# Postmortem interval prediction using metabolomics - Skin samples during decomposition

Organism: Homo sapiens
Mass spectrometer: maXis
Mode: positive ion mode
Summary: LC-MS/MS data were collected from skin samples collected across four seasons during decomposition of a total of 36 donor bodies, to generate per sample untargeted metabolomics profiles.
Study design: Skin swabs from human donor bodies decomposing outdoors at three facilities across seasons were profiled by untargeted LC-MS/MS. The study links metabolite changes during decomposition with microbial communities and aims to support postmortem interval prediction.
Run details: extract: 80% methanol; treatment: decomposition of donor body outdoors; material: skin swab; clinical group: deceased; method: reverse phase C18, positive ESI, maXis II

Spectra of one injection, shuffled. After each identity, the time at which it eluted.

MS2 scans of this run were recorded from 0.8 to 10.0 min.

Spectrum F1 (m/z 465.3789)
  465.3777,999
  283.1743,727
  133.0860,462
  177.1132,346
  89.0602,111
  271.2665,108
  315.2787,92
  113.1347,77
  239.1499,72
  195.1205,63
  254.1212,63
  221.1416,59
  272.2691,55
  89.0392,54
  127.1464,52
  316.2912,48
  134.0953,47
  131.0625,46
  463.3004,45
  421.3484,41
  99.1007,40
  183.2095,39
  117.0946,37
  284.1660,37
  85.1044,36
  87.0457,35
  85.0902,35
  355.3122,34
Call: Ion C25H53O7+, likely [M+H]+ of C25H52O7; structure open. tR 394 s.
Structure candidates for C25H52O7 [M+H]+, most likely first: CCCCCCCCCCCCCOCCOCCOCCOCCOCCOCCO, p=34% | CC(C)CCCCCCCCCCOCCOCCOCCOCCOCCOCCO, p=13% | something else, p=53%
Fragment ions: 87.0457 C4H7O2+ | 89.0392 C7H5+ | 183.2095 C13H27+ | 239.1499 C10H23O6+ | 283.1743 C12H27O7+ (loss of C13H26) | 421.3484 C23H49O6+ (loss of C2H4O) | 465.3777 C25H53O7+ precursor

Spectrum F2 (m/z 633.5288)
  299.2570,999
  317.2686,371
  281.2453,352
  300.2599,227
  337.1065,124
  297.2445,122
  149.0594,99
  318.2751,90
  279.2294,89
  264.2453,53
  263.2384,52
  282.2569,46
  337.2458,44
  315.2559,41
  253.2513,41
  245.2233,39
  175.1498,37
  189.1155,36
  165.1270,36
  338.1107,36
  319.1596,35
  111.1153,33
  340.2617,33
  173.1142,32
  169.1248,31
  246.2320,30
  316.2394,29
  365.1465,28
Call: Ion formula C36H73O8+; adduct and structure open. Likely class: Fatty Acyls. tR 336 s.
Fragment ions: 149.0594 C9H9O2+ | 253.2513 C17H33O+ | 263.2384 C18H31O+ | 279.2294 C18H31O2+ | 281.2453 C18H33O2+ | 297.2445 C18H33O3+ | 299.2570 C18H35O3+ | 315.2559 C18H35O4+ | 317.2686 C18H37O4+

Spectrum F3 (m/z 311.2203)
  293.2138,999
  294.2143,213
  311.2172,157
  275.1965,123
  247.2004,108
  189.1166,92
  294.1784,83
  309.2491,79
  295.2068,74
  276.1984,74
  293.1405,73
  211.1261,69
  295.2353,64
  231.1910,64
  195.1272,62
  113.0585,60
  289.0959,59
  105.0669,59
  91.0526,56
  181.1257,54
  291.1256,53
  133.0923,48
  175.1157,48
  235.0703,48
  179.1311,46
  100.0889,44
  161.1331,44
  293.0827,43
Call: Ion formula C18H31O4+; adduct and structure open. tR 341 s.
Fragment ions: 91.0526 C7H7+ | 113.0585 C6H9O2+ (loss of C12H22O2) | 161.1331 C12H17+ (loss of C6H14O4) | 293.2138 C18H29O3+ (loss of H2O)

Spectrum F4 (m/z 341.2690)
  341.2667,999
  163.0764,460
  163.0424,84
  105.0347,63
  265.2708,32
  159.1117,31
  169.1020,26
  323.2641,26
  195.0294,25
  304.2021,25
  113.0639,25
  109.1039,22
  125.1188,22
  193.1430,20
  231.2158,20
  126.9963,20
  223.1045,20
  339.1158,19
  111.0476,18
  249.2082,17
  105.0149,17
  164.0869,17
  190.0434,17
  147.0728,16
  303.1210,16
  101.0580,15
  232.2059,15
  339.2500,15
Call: Ion formula C20H37O4+; adduct and structure open. Another ion of the same compound would help confirm this. tR 400 s.
Fragment ions: 105.0347 C7H5O+ | 163.0764 C10H11O2+ (loss of C10H26O2) | 169.1020 C13H13+ (loss of C7H24O4) | 193.1430 C9H21O4+ (loss of C11H16) | 341.2667 C20H37O4+ precursor

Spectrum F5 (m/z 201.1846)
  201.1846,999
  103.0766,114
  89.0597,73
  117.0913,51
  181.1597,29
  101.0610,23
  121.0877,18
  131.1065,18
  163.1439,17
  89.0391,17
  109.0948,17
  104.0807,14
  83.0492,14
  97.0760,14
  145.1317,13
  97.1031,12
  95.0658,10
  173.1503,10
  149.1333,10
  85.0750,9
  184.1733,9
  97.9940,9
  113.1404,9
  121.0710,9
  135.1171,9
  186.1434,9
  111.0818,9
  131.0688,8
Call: Ion formula C12H25O2+; adduct and structure open. Likely class: Fatty Acyls. tR 376 s.
Structure candidates for C12H24O2 [M+H]+, most likely first: Dodecanoic acid, CCCCCCCCCCCC(=O)O, p=17% | Decyl acetate, CCCCCCCCCCOC(C)=O, p=13% | Ethyl decanoate, CCCCCCCCCC(=O)OCC, p=11% | something else, p=59%
Fragment ions: 83.0492 C5H7O+ (loss of C7H18O) | 101.0610 C5H9O2+ (loss of C7H16) | 103.0766 C5H11O2+ (loss of C7H14) | 117.0913 C6H13O2+ (loss of C6H12) | 131.1065 C7H15O2+ (loss of C5H10) | 135.1171 C10H15+ (loss of C2H10O2) | 149.1333 C11H17+ (loss of CH8O2) | 201.1846 C12H25O2+ precursor

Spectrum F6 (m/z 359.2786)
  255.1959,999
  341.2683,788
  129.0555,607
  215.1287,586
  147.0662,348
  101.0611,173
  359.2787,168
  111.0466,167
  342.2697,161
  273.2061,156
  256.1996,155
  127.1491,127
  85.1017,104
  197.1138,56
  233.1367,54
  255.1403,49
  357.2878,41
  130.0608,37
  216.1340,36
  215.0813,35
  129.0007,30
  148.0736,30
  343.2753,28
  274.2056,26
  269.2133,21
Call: Ion C20H39O5+, likely [M+H]+ of C20H38O5; structure open. Likely class: Fatty Acyls. tR 399 s.
Fragment ions: 85.1017 C6H13+ | 101.0611 C5H9O2+ | 127.1491 C9H19+ | 129.0555 C6H9O3+ | 147.0662 C6H11O4+ | 215.1287 C11H19O4+ (loss of C9H20O) | 233.1367 C11H21O5+ (loss of C9H18) | 255.1959 C15H27O3+ (loss of C5H12O2) | 273.2061 C15H29O4+ (loss of C5H10O) | 341.2683 C20H37O4+ (loss of H2O) | 359.2787 C20H39O5+ precursor

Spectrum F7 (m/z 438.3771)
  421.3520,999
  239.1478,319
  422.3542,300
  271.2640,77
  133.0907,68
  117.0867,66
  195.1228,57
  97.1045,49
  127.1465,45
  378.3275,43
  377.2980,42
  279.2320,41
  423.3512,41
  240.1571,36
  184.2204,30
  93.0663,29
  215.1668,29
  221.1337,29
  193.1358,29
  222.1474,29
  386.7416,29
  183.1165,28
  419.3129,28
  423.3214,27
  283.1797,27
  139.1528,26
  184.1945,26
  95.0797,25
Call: Ion C23H52NO6+, likely [M+NH4]+ of C23H48O6; structure open. Likely class: Organooxygen compounds. tR 409 s.
Structure candidates for C23H48O6 [M+NH4]+, most likely first: 2-[2-[2-[2-(2-tridecoxyethoxy)ethoxy]ethoxy]ethoxy]ethanol, CCCCCCCCCCCCCOCCOCCOCCOCCOCCO, p=37% | CCCCCCCCCCC(C)COCCOCCOCCOCCOCCO (in silico), p=3% | something else, p=60%
Fragment ions: 127.1465 C9H19+ | 195.1228 C8H19O5+ | 239.1478 C10H23O6+ (loss of C13H29N) | 421.3520 C23H49O6+ (loss of NH3)

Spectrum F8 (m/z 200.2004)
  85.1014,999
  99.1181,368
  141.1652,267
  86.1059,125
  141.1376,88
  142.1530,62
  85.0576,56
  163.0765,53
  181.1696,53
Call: Ion formula C12H26NO+; adduct and structure open. tR 330 s.
Fragment ions: 85.1014 C6H13+ (loss of C6H13NO) | 99.1181 C7H15+ (loss of C5H11NO) | 141.1652 C10H21+ (loss of C2H5NO)

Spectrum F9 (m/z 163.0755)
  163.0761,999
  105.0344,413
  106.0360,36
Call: Ion formula C10H11O2+; adduct and structure open. tR 356 s.
Structure candidates, most likely first: Allyl benzoate, C=CCOC(=O)c1ccccc1 as [M+H]+, p=38% | Benzoylacetone, CC(=O)CC(=O)c1ccccc1 as [M+H]+, p=11% | 3-hydroxypropyl benzoate, O=C(OCCCO)c1ccccc1 as [M+H-H2O]+, p=6% | something else, p=45%
Fragment ions: 105.0344 C7H5O+ (loss of C3H6O) | 163.0761 C10H11O2+ precursor

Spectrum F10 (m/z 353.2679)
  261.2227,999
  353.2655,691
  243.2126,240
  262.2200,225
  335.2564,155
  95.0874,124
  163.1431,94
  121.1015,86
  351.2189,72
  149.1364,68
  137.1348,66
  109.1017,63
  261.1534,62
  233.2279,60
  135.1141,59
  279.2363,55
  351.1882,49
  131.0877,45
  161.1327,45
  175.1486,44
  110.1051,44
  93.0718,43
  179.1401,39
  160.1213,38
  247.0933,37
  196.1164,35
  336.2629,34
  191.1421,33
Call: Ion C21H37O4+, likely [M+H]+ of C21H36O4; structure open. tR 333 s.
Fragment ions: 109.1017 C8H13+ | 121.1015 C9H13+ | 161.1327 C12H17+ (loss of C9H20O4) | 175.1486 C13H19+ (loss of C8H18O4) | 233.2279 C17H29+ (loss of C4H8O4) | 243.2126 C18H27+ (loss of C3H10O4) | 261.2227 C18H29O+ (loss of C3H8O3) | 335.2564 C21H35O3+ (loss of H2O) | 353.2655 C21H37O4+ precursor

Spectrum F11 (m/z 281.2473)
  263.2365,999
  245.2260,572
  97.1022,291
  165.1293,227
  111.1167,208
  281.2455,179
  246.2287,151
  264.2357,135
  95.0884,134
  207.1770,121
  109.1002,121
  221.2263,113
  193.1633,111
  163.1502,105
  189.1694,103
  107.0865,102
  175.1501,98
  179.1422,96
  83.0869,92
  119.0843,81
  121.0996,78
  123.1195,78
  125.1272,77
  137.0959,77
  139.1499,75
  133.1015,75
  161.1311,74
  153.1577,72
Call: Ion formula C18H33O2+; adduct and structure open. Likely class: Fatty Acyls. tR 376 s.
Fragment ions: 83.0869 C6H11+ (loss of C12H22O2) | 97.1022 C7H13+ (loss of C11H20O2) | 107.0865 C8H11+ (loss of C10H22O2) | 109.1002 C8H13+ (loss of C10H20O2) | 111.1167 C8H15+ (loss of C10H18O2) | 119.0843 C9H11+ (loss of C9H22O2) | 121.0996 C9H13+ (loss of C9H20O2) | 133.1015 C10H13+ (loss of C8H20O2) | 137.0959 C9H13O+ (loss of C9H20O) | 139.1499 C10H19+ (loss of C8H14O2) | 165.1293 C11H17O+ (loss of C7H16O) | 179.1422 C12H19O+ (loss of C6H14O) | 221.2263 C16H29+ (loss of C2H4O2) | 245.2260 C18H29+ (loss of 2 H2O) | 263.2365 C18H31O+ (loss of H2O) | 281.2455 C18H33O2+ precursor
